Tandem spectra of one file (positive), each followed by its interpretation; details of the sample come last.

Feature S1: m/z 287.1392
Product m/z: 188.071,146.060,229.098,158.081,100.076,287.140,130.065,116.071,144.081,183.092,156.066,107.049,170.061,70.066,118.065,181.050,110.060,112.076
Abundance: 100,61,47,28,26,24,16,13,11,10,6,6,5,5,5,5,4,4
assignment: C11H10NO2+,C9H8NO+,C13H13N2O2+,C7H12NO3+,C5H10NO+,C16H19N2O3+ (precursor),C9H8N+,C5H10NO2+,C10H10N+,C12H11N2+,C7H10NO3+,C7H7O+,C11H8NO+,C4H8N+,C8H8N+,-,C6H8NO+,-
Result: Composition C16H19N2O3+; not identified further. (p = 1.00). Eluted at 7.5 min.

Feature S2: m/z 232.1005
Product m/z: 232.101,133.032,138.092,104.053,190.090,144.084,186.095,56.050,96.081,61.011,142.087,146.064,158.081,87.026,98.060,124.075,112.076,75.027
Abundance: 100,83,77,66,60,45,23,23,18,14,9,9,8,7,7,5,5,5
assignment: C10H18NO3S+ (precursor),C5H9O2S+,C8H12NO+,C4H10NS+,C8H16NO2S+,C7H14NS+,C9H16NOS+,C3H6N+,C6H10N+,C2H5S+,C7H12NO2+,C6H12NOS+,C7H12NO3+,C4H7S+,C5H8NO+,C7H10NO+,C6H10NO+,C3H7S+
Result: C10H18NO3S+; most likely C10H17NO3S as [M+H]+. No structure assigned. Likely class: Carboxylic acids and derivatives. (p = 0.70). Eluted at 6.1 min.
Candidates for C10H17NO3S [M+H]+, with the chance of each: 19% CSCCC(NC(C)=CC(C)=O)C(=O)O (in silico); 81% none of these

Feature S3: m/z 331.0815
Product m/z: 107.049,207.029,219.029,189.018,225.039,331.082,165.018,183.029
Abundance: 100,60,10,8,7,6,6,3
assignment: C7H7O+,C10H7O5+,C11H7O5+,-,C10H9O6+,C17H15O7+ (precursor),C8H5O4+,-
Result: Composition C17H15O7+; not identified further. (p = 0.96). Eluted at 7.1 min.

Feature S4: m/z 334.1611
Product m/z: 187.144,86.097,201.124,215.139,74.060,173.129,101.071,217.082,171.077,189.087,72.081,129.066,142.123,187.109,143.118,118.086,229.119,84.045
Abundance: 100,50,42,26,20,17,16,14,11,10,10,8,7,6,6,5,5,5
assignment: C9H19N2O2+,C5H12N+,C9H17N2O3+,C10H19N2O3+,C3H8NO+,C8H17N2O2+,C4H9N2O+,C8H13N2O5+,C7H11N2O3+,C7H13N2O4+,C4H10N+,C5H9N2O2+,C8H16NO+,-,C7H15N2O+,C5H12NO2+,C10H17N2O4+,C4H6NO+
Result: C13H24N3O7+; most likely C13H23N3O7 as [M+H]+. No structure assigned. (p = 0.97). Eluted at 0.9 min.

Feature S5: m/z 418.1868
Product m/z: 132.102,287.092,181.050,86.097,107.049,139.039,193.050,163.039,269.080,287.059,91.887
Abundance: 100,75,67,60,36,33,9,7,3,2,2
assignment: C6H14NO2+,C16H15O5+,C9H9O4+,C5H12N+,C7H7O+,C7H7O3+,C10H9O4+,C9H7O3+,-,-,-
Result: Composition C22H28NO7+; not identified further. (p = 0.94). Eluted at 6.8 min.

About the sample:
Source: Bacteroides thetaiotaomicron
Acquired on: Q Exactive
Preparation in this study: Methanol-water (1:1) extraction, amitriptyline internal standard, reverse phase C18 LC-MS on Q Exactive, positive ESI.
Treatment: phloretin
Setting: anaerobic
Dose: 10 uL
Time: 6 h
Method: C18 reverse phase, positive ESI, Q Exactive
Strain: VPI-5482
Extract: methanol-water (1:1)
Material: culture supernatant
Medium: diluted BHI
Data set: Bacteroides thetaiotaomicron
